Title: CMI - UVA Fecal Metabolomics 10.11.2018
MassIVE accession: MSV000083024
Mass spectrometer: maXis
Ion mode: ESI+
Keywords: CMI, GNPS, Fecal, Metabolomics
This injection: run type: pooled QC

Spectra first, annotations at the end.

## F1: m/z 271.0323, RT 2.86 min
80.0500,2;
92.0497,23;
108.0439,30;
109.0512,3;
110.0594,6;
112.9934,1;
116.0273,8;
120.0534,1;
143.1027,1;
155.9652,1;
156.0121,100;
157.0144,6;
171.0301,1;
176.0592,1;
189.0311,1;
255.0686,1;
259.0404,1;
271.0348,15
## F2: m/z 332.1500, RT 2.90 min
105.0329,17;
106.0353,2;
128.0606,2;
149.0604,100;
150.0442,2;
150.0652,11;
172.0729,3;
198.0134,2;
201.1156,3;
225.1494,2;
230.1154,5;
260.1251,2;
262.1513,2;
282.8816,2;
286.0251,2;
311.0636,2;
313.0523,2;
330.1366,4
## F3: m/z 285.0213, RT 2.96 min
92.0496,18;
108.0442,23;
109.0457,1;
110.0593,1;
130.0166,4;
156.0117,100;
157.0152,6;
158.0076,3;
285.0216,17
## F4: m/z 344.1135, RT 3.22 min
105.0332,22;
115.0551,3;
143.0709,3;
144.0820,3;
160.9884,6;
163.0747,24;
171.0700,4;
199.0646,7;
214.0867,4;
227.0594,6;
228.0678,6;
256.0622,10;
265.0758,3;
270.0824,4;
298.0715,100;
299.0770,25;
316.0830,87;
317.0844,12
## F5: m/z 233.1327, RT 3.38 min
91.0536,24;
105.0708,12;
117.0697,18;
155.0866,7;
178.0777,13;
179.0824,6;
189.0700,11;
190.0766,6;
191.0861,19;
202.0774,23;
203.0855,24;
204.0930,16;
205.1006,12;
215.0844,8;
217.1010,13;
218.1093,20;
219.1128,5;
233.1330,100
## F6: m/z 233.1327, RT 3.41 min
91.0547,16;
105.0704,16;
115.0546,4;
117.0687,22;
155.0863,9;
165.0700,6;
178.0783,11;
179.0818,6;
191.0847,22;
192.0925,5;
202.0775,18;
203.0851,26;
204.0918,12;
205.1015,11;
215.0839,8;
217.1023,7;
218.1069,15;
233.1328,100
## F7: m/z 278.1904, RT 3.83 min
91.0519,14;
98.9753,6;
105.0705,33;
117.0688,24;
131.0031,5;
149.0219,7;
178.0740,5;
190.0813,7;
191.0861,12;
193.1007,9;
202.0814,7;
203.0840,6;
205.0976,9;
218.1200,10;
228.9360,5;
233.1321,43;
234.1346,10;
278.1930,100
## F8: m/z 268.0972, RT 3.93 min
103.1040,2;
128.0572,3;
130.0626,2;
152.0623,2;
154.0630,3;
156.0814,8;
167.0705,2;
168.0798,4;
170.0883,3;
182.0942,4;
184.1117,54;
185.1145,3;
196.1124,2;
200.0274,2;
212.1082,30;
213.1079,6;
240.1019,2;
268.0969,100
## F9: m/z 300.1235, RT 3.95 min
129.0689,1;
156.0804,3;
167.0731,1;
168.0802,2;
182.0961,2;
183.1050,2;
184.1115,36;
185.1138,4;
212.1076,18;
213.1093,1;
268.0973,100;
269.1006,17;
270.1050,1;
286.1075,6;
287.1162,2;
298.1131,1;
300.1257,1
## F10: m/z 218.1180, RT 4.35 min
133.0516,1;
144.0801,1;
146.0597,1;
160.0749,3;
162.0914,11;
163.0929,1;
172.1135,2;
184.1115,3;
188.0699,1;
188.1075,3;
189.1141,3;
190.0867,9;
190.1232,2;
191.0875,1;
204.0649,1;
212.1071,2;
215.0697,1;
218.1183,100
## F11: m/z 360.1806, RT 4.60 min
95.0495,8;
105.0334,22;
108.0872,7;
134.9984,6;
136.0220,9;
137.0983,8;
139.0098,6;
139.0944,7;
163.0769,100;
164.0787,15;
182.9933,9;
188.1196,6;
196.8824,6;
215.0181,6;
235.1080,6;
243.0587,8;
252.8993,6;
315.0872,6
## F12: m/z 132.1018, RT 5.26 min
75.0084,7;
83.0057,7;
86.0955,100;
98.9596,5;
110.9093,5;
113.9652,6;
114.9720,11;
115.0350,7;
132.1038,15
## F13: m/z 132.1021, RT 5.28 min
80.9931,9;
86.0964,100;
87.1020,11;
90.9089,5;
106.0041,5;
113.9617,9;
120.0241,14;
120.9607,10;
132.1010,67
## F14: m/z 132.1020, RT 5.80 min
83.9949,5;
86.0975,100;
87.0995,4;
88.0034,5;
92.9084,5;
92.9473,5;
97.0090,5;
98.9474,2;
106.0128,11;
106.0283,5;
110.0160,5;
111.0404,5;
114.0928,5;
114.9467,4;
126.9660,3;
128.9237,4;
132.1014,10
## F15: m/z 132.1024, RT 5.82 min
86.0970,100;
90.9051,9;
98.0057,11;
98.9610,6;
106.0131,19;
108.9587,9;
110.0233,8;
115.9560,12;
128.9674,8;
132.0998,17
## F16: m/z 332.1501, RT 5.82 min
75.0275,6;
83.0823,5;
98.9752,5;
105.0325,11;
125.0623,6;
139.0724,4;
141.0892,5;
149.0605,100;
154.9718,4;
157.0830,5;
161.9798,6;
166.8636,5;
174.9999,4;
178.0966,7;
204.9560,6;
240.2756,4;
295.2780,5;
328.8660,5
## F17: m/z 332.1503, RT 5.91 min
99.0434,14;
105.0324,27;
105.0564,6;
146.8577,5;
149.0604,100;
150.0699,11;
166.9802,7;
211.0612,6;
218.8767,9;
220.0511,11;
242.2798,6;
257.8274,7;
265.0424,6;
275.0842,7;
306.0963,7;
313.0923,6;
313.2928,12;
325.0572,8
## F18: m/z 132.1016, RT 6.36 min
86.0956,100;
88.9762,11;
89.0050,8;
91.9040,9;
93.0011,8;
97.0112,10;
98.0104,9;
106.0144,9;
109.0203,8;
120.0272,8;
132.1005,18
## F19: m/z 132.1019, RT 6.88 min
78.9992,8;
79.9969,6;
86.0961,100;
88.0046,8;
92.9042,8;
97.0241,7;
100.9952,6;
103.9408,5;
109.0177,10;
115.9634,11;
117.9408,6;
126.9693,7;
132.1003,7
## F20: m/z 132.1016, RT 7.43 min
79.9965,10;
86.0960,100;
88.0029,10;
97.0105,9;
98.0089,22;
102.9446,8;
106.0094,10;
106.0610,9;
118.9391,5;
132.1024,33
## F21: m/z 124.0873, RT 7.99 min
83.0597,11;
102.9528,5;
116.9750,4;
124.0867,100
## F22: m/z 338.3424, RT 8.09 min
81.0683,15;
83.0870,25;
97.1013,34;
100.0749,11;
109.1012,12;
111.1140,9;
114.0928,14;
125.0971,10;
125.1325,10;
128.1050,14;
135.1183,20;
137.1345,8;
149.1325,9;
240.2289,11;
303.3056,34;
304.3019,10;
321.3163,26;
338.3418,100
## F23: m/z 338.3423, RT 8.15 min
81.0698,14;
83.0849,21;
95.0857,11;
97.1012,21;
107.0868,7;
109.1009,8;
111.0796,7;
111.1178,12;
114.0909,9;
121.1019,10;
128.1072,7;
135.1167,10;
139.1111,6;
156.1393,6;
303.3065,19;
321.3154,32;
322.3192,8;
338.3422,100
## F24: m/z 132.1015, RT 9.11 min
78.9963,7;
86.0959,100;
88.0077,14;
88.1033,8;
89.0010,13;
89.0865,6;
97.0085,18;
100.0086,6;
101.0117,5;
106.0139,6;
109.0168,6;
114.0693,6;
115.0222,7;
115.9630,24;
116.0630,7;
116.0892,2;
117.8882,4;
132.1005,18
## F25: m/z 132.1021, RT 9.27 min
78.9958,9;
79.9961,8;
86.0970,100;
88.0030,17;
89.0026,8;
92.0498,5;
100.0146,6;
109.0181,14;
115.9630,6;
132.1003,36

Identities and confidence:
F1 (271.0323): Putatively sulfamethizole (C9H10N4O2S2, [M+H]+): Cc1nnc(NS(=O)(=O)c2ccc(N)cc2)s1. (Benzenoids / Benzene and substituted derivatives).
Peak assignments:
- 92.0497 C6H6N+
- 108.0439 C6H6NO+
- 110.0594 C6H8NO+
- 116.0273 C3H6N3S+
- 156.0121 C6H6NO2S+
- 271.0348 C9H11N4O2S2+ precursor
F2 (332.1500): Best structure, with high confidence: Diethylene glycol dibenzoate, O=C(OCCOCCOC(=O)c1ccccc1)c1ccccc1 (C18H18O5, [M+NH4]+). Class: Benzene and substituted derivatives.
Peak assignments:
- 105.0329 C7H5O+ benzoyl
- 149.0604 C9H9O2+
Candidates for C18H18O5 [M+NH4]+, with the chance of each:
- Diethylene glycol dibenzoate, O=C(OCCOCCOC(=O)c1ccccc1)c1ccccc1: 93%
- something else: 7%
F3 (285.0213): C10H9ClN4O2S, seen as [M+H]+. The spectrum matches Sulfachloropyridazine, Nc1ccc(S(=O)(=O)Nc2ccc(Cl)nn2)cc1 (MSI level 2). Alternative with the same formula: Sulfaclozine (Nc1ccc(S(=O)(=O)Nc2cncc(Cl)n2)cc1). Compound class: Benzenoids > Benzene and substituted derivatives.
Peak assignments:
- 92.0496 C6H6N+
- 108.0442 C6H6NO+
- 110.0593 C6H8NO+
- 130.0166 C4H5ClN3+
- 156.0117 C6H6NO2S+
- 285.0216 C10H10ClN4O2S+ precursor
F4 (344.1135): Ion C18H18NO6+, likely [M+H]+ of C18H17NO6; structure open.
Peak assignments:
- 105.0332 C7H5O+
- 163.0747 C10H11O2+
- 214.0867 C13H12NO2+
- 256.0622 C14H10NO4+ loss of C4H8O2
- 298.0715 C16H12NO5+ loss of C2H6O
- 316.0830 C16H14NO6+ loss of C2H4
F5 (233.1327): Ion formula C18H17+; adduct and structure open.
Peak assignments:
- 91.0536 C7H7+
- 105.0708 C8H9+
- 117.0697 C9H9+
- 155.0866 C12H11+ loss of C6H6
- 178.0777 C14H10+•
- 189.0700 C15H9+ loss of C3H8
- 190.0766 C15H10+•
- 191.0861 C15H11+ loss of C3H6
- 203.0855 C16H11+ loss of C2H6
- 204.0930 C16H12+•
- 205.1006 C16H13+ loss of C2H4
- 217.1010 C17H13+ loss of CH4
- 218.1093 C17H14+•
- 233.1330 C18H17+ precursor
F6 (233.1327): Ion formula C18H17+; adduct and structure open.
Peak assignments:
- 91.0547 C7H7+
- 105.0704 C8H9+
- 115.0546 C9H7+
- 155.0863 C12H11+ loss of C6H6
- 165.0700 C13H9+ loss of C5H8
- 178.0783 C14H10+•
- 191.0847 C15H11+ loss of C3H6
- 192.0925 C15H12+•
- 203.0851 C16H11+ loss of C2H6
- 205.1015 C16H13+ loss of C2H4
- 217.1023 C17H13+ loss of CH4
- 233.1328 C18H17+ precursor
F7 (278.1904): Ion formula C20H24N+; adduct and structure open. Class: Dibenzocycloheptenes.
Peak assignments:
- 105.0705 C8H9+
- 117.0688 C9H9+
- 191.0861 C15H11+ loss of C5H13N
- 193.1007 C15H13+ loss of C5H11N
- 233.1321 C18H17+ loss of C2H7N
- 278.1930 C20H24N+ precursor
F8 (268.0972): Ion formula C16H14NO3+; adduct and structure open. Class: Coumarins and derivatives.
Peak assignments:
- 156.0814 C11H10N+
- 168.0798 C12H10N+
- 184.1117 C13H14N+ loss of C3O3
- 212.1082 C14H14NO+ loss of C2O2
- 268.0969 C16H14NO3+ precursor
Candidates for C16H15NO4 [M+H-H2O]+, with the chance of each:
- Coumarin 343, O=C(O)c1cc2cc3c4c(c2oc1=O)CCCN4CCC3: 30%
- something else: 70%
F9 (300.1235): Ion C17H18NO4+, likely [M+H]+ of C17H17NO4; structure open. Class: Coumarins and derivatives.
Peak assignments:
- 184.1115 C13H14N+
- 212.1076 C14H14NO+ loss of C3H4O3
- 268.0973 C16H14NO3+ loss of CH4O
- 286.1075 C16H16NO4+ loss of CH2
- 300.1257 C17H18NO4+ precursor
Candidates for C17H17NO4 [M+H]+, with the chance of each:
- COC(=O)c1cc2cc3c4c(c2oc1=O)CCCN4CCC3 (in silico): 20%
- something else: 80%
F10 (218.1180): Ion C13H16NO2+, likely [M+H]+ of C13H15NO2; structure open.
Peak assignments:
- 133.0516 C8H7NO+•
- 144.0801 C10H10N+ loss of C3H6O2
- 146.0597 C9H8NO+ loss of C4H8O
- 160.0749 C10H10NO+ loss of C3H6O
- 162.0914 C10H12NO+ loss of C3H4O
- 172.1135 C12H14N+ loss of CH2O2
- 188.0699 C11H10NO2+ loss of C2H6
- 188.1075 C12H14NO+ loss of CH2O
- 189.1141 C12H15NO+•
- 190.0867 C11H12NO2+ loss of C2H4
- 190.1232 C12H16NO+ loss of CO
- 218.1183 C13H16NO2+ precursor
Candidates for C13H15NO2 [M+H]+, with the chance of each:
- O=Cc1cc2c3c(c1O)CCCN3CCC2: 49%
- O=CC1CCN2CCCc3c(O)ccc1c32: 5%
- O=CC1(O)CCN2CCCc3cccc1c32: 3%
- something else: 43%
F11 (360.1806): Ion formula C20H26NO5+; adduct and structure open.
Peak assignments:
- 95.0495 C6H7O+
- 105.0334 C7H5O+
- 163.0769 C10H11O2+
F12 (132.1018): Ion C6H14NO2+, likely [M+H]+ of C6H13NO2; structure open. Class: Carboxylic acids and derivatives.
Peak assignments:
- 86.0955 C5H12N+ loss of CH2O2
Candidates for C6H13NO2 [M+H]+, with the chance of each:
- Isoleucine, CCC(C)C(N)C(=O)O: 13%
- Leucine, CC(C)CC(N)C(=O)O: 5%
- something else: 82%
F13 (132.1021): Ion C6H14NO2+, likely [M+H]+ of C6H13NO2; structure open. Class: Carboxylic acids and derivatives.
Peak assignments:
- 86.0964 C5H12N+ loss of CH2O2
- 132.1010 C6H14NO2+ precursor
Candidates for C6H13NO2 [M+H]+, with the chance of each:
- Leucine, CC(C)CC(N)C(=O)O: 27%
- Isoleucine, CCC(C)C(N)C(=O)O: 8%
- something else: 65%
F14 (132.1020): Ion C6H14NO2+, likely [M+H]+ of C6H13NO2; structure open. Class: Carboxylic acids and derivatives.
Peak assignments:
- 86.0975 C5H12N+ loss of CH2O2
- 114.0928 C6H12NO+ loss of H2O
- 132.1014 C6H14NO2+ precursor
F15 (132.1024): Ion C6H14NO2+, likely [M+H]+ of C6H13NO2; structure open. Class: Carboxylic acids and derivatives.
Peak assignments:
- 86.0970 C5H12N+ loss of CH2O2
Candidates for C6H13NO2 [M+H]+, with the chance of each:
- Leucine, CC(C)CC(N)C(=O)O: 48%
- Isoleucine, CCC(C)C(N)C(=O)O: 7%
- something else: 45%
F16 (332.1501): Ion formula C18H22NO5+; adduct and structure open.
Peak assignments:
- 105.0325 C7H5O+
- 149.0605 C9H9O2+
F17 (332.1503): Ion formula C18H22NO5+; adduct and structure open.
Peak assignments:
- 99.0434 C5H7O2+
- 149.0604 C9H9O2+
- 211.0612 C10H11O5+
- 220.0511 C15H8O2+•
F18 (132.1016): Ion C6H14NO2+, likely [M+H]+ of C6H13NO2; structure open. Class: Carboxylic acids and derivatives.
Peak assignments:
- 86.0956 C5H12N+ loss of CH2O2
Candidates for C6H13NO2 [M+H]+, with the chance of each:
- Leucine, CC(C)CC(N)C(=O)O: 50%
- Isoleucine, CCC(C)C(N)C(=O)O: 7%
- something else: 43%
F19 (132.1019): Ion C6H14NO2+, likely [M+H]+ of C6H13NO2; structure open. Class: Carboxylic acids and derivatives.
Peak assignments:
- 86.0961 C5H12N+ loss of CH2O2
Candidates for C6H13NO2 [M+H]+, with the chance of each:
- Leucine, CC(C)CC(N)C(=O)O: 17%
- Isoleucine, CCC(C)C(N)C(=O)O: 5%
- something else: 78%
F20 (132.1016): Ion C6H14NO2+, likely [M+H]+ of C6H13NO2; structure open. Class: Carboxylic acids and derivatives.
Peak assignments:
- 86.0960 C5H12N+ loss of CH2O2
- 132.1024 C6H14NO2+ precursor
Candidates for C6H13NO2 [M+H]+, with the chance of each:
- Leucine, CC(C)CC(N)C(=O)O: 13%
- Isoleucine, CCC(C)C(N)C(=O)O: 6%
- Norleucine, CCCCC(N)C(=O)O: 4%
- something else: 77%
F21 (124.0873): Ion formula C6H10N3+; adduct and structure open.
Peak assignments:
- 83.0597 C4H7N2+ loss of C2H3N
- 124.0867 C6H10N3+ precursor
F22 (338.3424): Ion C22H44NO+, likely [M+H]+ of C22H43NO; structure open. Class: Fatty Acyls.
Peak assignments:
- 97.1013 C7H13+
- 100.0749 C5H10NO+
- 109.1012 C8H13+
- 114.0928 C6H12NO+
- 125.0971 C8H13O+
- 125.1325 C9H17+
- 135.1183 C10H15+
- 149.1325 C11H17+
- 303.3056 C22H39+ loss of H2O + NH3
- 304.3019 C21H38N+ loss of CH6O
- 321.3163 C22H41O+ loss of NH3
- 338.3418 C22H44NO+ precursor
F23 (338.3423): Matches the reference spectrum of FA 22:1 amide: C22H43NO, ion [M+H]+. The chain is known only by its carbons and double bonds. (fatty acid amide).
Peak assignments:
- 81.0698 C6H9+
- 83.0849 C6H11+
- 95.0857 C7H11+
- 97.1012 C7H13+
- 107.0868 C8H11+
- 109.1009 C8H13+
- 111.0796 C7H11O+
- 111.1178 C8H15+
- 114.0909 C6H12NO+
- 121.1019 C9H13+
- 128.1072 C7H14NO+
- 135.1167 C10H15+
- 139.1111 C9H15O+
- 156.1393 C9H18NO+
- 303.3065 C22H39+ loss of H2O + NH3
- 321.3154 C22H41O+ loss of NH3
- 338.3422 C22H44NO+ precursor
F24 (132.1015): Ion C6H14NO2+, likely [M+H]+ of C6H13NO2; structure open. Class: Carboxylic acids and derivatives.
Peak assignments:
- 86.0959 C5H12N+ loss of CH2O2
- 132.1005 C6H14NO2+ precursor
Candidates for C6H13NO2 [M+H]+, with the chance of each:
- Leucine, CC(C)CC(N)C(=O)O: 13%
- Isoleucine, CCC(C)C(N)C(=O)O: 6%
- Norleucine, CCCCC(N)C(=O)O: 4%
- something else: 77%
F25 (132.1021): Ion C6H14NO2+, likely [M+H]+ of C6H13NO2; structure open. Class: Carboxylic acids and derivatives.
Peak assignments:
- 86.0970 C5H12N+ loss of CH2O2
Candidates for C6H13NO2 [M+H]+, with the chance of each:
- Leucine, CC(C)CC(N)C(=O)O: 13%
- Isoleucine, CCC(C)C(N)C(=O)O: 6%
- Norleucine, CCCCC(N)C(=O)O: 4%
- something else: 77%
